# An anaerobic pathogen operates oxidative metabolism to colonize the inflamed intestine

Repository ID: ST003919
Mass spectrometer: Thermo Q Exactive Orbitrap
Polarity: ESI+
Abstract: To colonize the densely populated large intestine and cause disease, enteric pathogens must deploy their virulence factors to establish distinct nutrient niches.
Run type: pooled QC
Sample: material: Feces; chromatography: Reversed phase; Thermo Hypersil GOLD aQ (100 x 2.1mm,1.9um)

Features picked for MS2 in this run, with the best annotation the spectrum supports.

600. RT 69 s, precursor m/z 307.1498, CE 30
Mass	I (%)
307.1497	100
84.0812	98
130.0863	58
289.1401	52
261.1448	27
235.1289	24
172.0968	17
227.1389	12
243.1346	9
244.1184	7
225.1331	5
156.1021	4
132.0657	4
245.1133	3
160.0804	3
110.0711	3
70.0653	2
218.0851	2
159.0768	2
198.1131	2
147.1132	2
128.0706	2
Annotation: Ion C12H23N2O7+, likely [M+H]+ of C12H22N2O7; structure open.
Peak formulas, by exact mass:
84.0812: C5H10N+
130.0863: C6H12NO2+ (C6H11NO5 lost)
156.1021: C8H14NO2+ (C4H9NO5 lost)
172.0968: C8H14NO3+ (C4H9NO4 lost)
225.1331: C9H21O6+ (C3H2N2O lost)
227.1389: C11H19N2O3+ (CH4O4 lost)
235.1289: C9H19N2O5+ (C3H4O2 lost)
243.1346: C11H19N2O4+ (CH2O2 + H2O lost)
244.1184: C11H18NO5+ (CH5NO2 lost)
261.1448: C11H21N2O5+ (CH2O2 lost)
289.1401: C12H21N2O6+ (H2O lost)
307.1497: precursor

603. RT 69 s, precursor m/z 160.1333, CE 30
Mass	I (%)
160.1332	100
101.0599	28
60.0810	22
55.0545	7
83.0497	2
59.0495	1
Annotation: Composition C8H18NO2+; not identified further.
Peak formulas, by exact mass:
55.0545: C4H7+ (C4H11NO2 lost)
60.0810: C3H10N+ (C5H8O2 lost)
83.0497: C5H7O+ (C3H11NO lost)
101.0599: C5H9O2+ (C3H9N lost)
160.1332: precursor

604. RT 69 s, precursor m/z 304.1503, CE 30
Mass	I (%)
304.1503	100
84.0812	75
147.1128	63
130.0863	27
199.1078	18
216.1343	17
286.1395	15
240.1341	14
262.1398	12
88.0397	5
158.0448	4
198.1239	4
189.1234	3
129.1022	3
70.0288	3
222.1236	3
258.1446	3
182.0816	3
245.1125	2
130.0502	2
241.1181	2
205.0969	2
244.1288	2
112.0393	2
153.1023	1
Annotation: Ion C12H22N3O6+, likely [M+H]+ of C12H21N3O6; structure open. Likely class: Carboxylic acids and derivatives.
Peak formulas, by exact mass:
70.0288: C3H4NO+
84.0812: C5H10N+
88.0397: C3H6NO2+
129.1022: C6H13N2O+ (C6H9NO5 lost)
130.0863: C6H12NO2+ (C6H10N2O4 lost)
147.1128: C6H15N2O2+ (C6H7NO4 lost)
158.0448: C6H8NO4+ (C6H14N2O2 lost)
189.1234: C8H17N2O3+ (C4H5NO3 lost)
198.1239: C9H16N3O2+ (C3H6O4 lost)
199.1078: C9H15N2O3+ (C3H7NO3 lost)
216.1343: C9H18N3O3+ (C3H4O3 lost)
240.1341: C11H18N3O3+ (CH2O2 + H2O lost)
262.1398: C10H20N3O5+ (C2H2O lost)
286.1395: C12H20N3O5+ (H2O lost)
304.1503: precursor

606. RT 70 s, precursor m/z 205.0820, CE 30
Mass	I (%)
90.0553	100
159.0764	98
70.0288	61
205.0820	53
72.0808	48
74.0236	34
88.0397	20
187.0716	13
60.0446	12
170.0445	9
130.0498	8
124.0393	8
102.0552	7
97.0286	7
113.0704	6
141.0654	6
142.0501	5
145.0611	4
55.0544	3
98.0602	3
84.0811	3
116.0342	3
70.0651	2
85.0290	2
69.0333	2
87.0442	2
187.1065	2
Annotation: Composition C7H13N2O5+; not identified further.
Peak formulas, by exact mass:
60.0446: C2H6NO+ (C5H7NO4 lost)
70.0288: C3H4NO+ (C4H9NO4 lost)
72.0808: C4H10N+ (C3H3NO5 lost)
74.0236: C2H4NO2+ (C5H9NO3 lost)
88.0397: C3H6NO2+ (C4H7NO3 lost)
90.0553: C3H8NO2+ (C4H5NO3 lost)
97.0286: C5H5O2+ (C2H8N2O3 lost)
102.0552: C4H8NO2+ (C3H5NO3 lost)
113.0704: C5H9N2O+ (C2H4O4 lost)
124.0393: C6H6NO2+ (CH7NO3 lost)
130.0498: C5H8NO3+ (C2H5NO2 lost)
141.0654: C6H9N2O2+ (CH2O2 + H2O lost)
142.0501: C6H8NO3+ (CH5NO2 lost)
159.0764: C6H11N2O3+ (CH2O2 lost)
170.0445: C7H8NO4+ (H2O + NH3 lost)
187.0716: C7H11N2O4+ (H2O lost)
205.0820: precursor

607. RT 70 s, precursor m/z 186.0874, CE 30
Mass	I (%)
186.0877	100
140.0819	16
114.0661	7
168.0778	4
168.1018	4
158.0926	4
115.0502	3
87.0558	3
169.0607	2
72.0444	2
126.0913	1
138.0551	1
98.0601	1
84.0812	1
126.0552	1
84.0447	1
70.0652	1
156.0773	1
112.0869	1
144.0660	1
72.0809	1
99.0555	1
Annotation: Composition C7H12N3O3+; not identified further.
Peak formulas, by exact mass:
70.0652: C4H8N+ (C3H4N2O3 lost)
72.0444: C3H6NO+ (C4H6N2O2 lost)
84.0447: C4H6NO+ (C3H6N2O2 lost)
84.0812: C5H10N+ (C2H2N2O3 lost)
87.0558: C3H7N2O+ (C4H5NO2 lost)
98.0601: C5H8NO+ (C2H4N2O2 lost)
112.0869: C5H10N3+ (C2H2O3 lost)
114.0661: C4H8N3O+ (C3H4O2 lost)
115.0502: C4H7N2O2+ (C3H5NO lost)
126.0552: C6H8NO2+ (CH4N2O lost)
140.0819: C6H10N3O+ (CH2O2 lost)
156.0773: C6H10N3O2+ (CH2O lost)
158.0926: C6H12N3O2+ (CO lost)
168.0778: C7H10N3O2+ (H2O lost)
169.0607: C7H9N2O3+ (NH3 lost)
186.0877: precursor

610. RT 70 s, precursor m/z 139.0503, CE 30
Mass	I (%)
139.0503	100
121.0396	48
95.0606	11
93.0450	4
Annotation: Composition C6H7N2O2+; not identified further. Possibly formed in the source.
Peak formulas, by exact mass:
93.0450: C5H5N2+ (CH2O2 lost)
95.0606: C5H7N2+ (CO2 lost)
121.0396: C6H5N2O+ (H2O lost)
139.0503: precursor

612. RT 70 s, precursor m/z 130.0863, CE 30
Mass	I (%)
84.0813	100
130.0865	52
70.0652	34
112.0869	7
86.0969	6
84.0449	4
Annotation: Composition C6H12NO2+; not identified further. Likely class: Carboxylic acids and derivatives.
Peak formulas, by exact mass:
70.0652: C4H8N+ (C2H4O2 lost)
84.0449: C4H6NO+ (C2H6O lost)
84.0813: C5H10N+ (CH2O2 lost)
86.0969: C5H12N+ (CO2 lost)
130.0865: precursor

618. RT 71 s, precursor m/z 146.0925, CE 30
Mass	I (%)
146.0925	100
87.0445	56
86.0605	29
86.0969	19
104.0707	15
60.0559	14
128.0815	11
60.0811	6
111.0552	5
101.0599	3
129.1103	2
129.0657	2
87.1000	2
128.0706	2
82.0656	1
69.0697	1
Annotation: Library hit: 4-guanidinobutanoic acid; C5H11N3O2; [M+H]+; N=C(N)NCCCC(=O)O.
Peak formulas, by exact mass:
60.0811: C3H10N+ (C2H2N2O2 lost)
86.0605: C4H8NO+ (CH4N2O lost)
87.0445: C4H7O2+ (piece *CCCC(=O)O)
104.0707: C4H10NO2+ (CH2N2 lost)
111.0552: C5H7N2O+ (H2O + NH3 lost)
128.0815: C5H10N3O+ (H2O lost)
129.0657: C5H9N2O2+ (NH3 lost)
146.0925: precursor

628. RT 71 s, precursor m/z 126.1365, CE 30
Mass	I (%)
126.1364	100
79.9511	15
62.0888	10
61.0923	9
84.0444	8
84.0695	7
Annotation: Unassigned.

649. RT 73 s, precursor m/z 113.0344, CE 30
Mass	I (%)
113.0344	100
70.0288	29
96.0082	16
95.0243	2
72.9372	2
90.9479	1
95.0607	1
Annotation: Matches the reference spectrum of Uracil. Formula C4H4N2O2, ion [M+H]+, structure O=c1cc[nH]c(=O)[nH]1. (Organoheterocyclic compounds > Diazines).
Peak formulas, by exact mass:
70.0288: C3H4NO+ (HNCO lost)
95.0243: C4H3N2O+ (H2O lost)
96.0082: C4H2NO2+ (NH3 lost)
113.0344: precursor

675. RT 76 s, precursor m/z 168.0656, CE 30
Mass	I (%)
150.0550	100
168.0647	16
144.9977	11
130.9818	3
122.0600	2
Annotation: Ion C8H10NO3+, likely [M+H]+ of C8H9NO3; structure open.
Peak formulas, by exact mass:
150.0550: C8H8NO2+ (H2O lost)
168.0647: precursor

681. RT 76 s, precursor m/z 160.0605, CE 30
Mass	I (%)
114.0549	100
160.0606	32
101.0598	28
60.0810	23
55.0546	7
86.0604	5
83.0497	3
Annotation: Ion C6H10NO4+, likely [M+H]+ of C6H9NO4; structure open.
Peak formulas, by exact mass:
55.0546: C4H7+ (C2H3NO4 lost)
60.0810: C3H10N+ (C3O4 lost)
86.0604: C4H8NO+ (C2H2O3 lost)
101.0598: C5H9O2+ (CHNO2 lost)
114.0549: C5H8NO2+ (CH2O2 lost)
160.0606: precursor

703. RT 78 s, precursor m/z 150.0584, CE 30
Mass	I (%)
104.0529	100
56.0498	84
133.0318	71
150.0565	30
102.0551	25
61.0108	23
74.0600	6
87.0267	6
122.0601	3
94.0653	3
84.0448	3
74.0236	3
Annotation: C5H11NO2S, seen as [M+H]+. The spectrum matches Methionine, CSCCC(N)C(=O)O (MSI level 2).
Peak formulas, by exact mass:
56.0498: C3H6N+ (C2H6O2S lost)
61.0108: C2H5S+ (C3H7NO2 lost)
74.0236: C2H4NO2+ (C3H8S lost)
74.0600: C3H8NO+ (C2H4OS lost)
84.0448: C4H6NO+ (CH6OS lost)
87.0267: C4H7S+ (CH5NO2 lost)
102.0551: C4H8NO2+ (CH4S lost)
104.0529: C4H10NS+ (CH2O2 lost)
133.0318: C5H9O2S+ (NH3 lost)

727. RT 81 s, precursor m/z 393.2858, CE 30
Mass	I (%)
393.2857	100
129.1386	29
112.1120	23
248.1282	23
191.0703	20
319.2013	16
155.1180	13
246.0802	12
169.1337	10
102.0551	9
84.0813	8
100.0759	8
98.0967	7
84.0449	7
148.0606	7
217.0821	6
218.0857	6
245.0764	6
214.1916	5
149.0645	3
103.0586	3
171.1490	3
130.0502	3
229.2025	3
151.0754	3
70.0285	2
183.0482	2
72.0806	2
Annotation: Formula only (level 4): C21H36N4O3, [M+H]+.
Peak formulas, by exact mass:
70.0285: C3H4NO+
72.0806: C4H10N+
84.0449: C4H6NO+
84.0813: C5H10N+
98.0967: C6H12N+
100.0759: C5H10NO+
102.0551: C4H8NO2+
112.1120: C7H14N+
129.1386: C7H17N2+
130.0502: C5H8NO3+
151.0754: C9H11O2+
155.1180: C8H15N2O+
169.1337: C9H17N2O+
171.1490: C9H19N2O+
191.0703: C11H11O3+
214.1916: C11H24N3O+ (C10H13NO2 lost)
229.2025: C11H25N4O+ (C10H12O2 lost)
248.1282: C14H18NO3+ (C7H19N3 lost)
319.2013: C18H27N2O3+ (C3H10N2 lost)
393.2857: precursor

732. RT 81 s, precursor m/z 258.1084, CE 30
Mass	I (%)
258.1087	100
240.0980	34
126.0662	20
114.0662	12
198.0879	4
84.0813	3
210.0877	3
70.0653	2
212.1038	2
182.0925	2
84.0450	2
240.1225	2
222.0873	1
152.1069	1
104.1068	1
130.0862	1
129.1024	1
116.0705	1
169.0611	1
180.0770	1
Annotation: Composition C10H16N3O5+; not identified further.
Peak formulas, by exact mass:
70.0653: C4H8N+ (C6H8N2O5 lost)
84.0450: C4H6NO+ (C6H10N2O4 lost)
84.0813: C5H10N+ (C5H6N2O5 lost)
114.0662: C4H8N3O+ (C6H8O4 lost)
126.0662: C5H8N3O+ (C5H8O4 lost)
182.0925: C8H12N3O2+ (C2H4O3 lost)
198.0879: C8H12N3O3+ (C2H4O2 lost)
210.0877: C9H12N3O3+ (CH4O2 lost)
212.1038: C9H14N3O3+ (CH2O2 lost)
240.0980: C10H14N3O4+ (H2O lost)
258.1087: precursor

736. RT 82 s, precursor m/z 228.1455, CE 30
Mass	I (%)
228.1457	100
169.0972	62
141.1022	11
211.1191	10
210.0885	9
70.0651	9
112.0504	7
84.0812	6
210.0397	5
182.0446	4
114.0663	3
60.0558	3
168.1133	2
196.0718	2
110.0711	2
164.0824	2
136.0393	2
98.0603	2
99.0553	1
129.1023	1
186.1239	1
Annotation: Ion C9H18N5O2+, likely [M+H]+ of C9H17N5O2; structure open. Likely class: Carboxylic acids and derivatives.
Peak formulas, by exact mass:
70.0651: C4H8N+ (C5H10N4O2 lost)
84.0812: C5H10N+ (C4H8N4O2 lost)
112.0504: C4H6N3O+ (C5H12N2O lost)
114.0663: C4H8N3O+ (C5H10N2O lost)
141.1022: C7H13N2O+ (C2H5N3O lost)
169.0972: C8H13N2O2+ (CH5N3 lost)
211.1191: C9H15N4O2+ (NH3 lost)
228.1457: precursor
Structure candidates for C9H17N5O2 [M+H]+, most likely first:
CC1NC(=O)C(CCCNC(=N)N)NC1=O (in silico): 0.15
CCN1C(=O)NC(=O)C1CCCN=C(N)N: 0.03
none of these: 0.82

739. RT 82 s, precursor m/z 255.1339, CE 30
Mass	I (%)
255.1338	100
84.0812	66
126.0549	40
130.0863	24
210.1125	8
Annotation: Composition C12H19N2O4+; not identified further. Likely class: Carboxylic acids and derivatives.
Peak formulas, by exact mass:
84.0812: C5H10N+ (C7H9NO4 lost)
126.0549: C6H8NO2+ (C6H11NO2 lost)
130.0863: C6H12NO2+ (C6H7NO2 lost)
210.1125: C11H16NO3+ (CH3NO lost)
255.1338: precursor

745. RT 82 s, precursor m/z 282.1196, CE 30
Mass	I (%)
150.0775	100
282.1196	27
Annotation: Composition C11H16N5O4+; not identified further.
Peak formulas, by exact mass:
150.0775: C6H8N5+ (C5H8O4 lost)
282.1196: precursor

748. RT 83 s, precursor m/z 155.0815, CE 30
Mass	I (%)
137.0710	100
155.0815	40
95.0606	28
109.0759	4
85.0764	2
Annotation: Ion C7H11N2O2+, likely [M+H]+ of C7H10N2O2; structure open.
Peak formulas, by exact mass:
95.0606: C5H7N2+ (C2H4O2 lost)
137.0710: C7H9N2O+ (H2O lost)
155.0815: precursor

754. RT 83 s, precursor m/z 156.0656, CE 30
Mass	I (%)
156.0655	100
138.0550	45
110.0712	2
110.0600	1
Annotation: Composition C7H10NO3+; not identified further.
Peak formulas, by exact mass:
138.0550: C7H8NO2+ (H2O lost)
156.0655: precursor
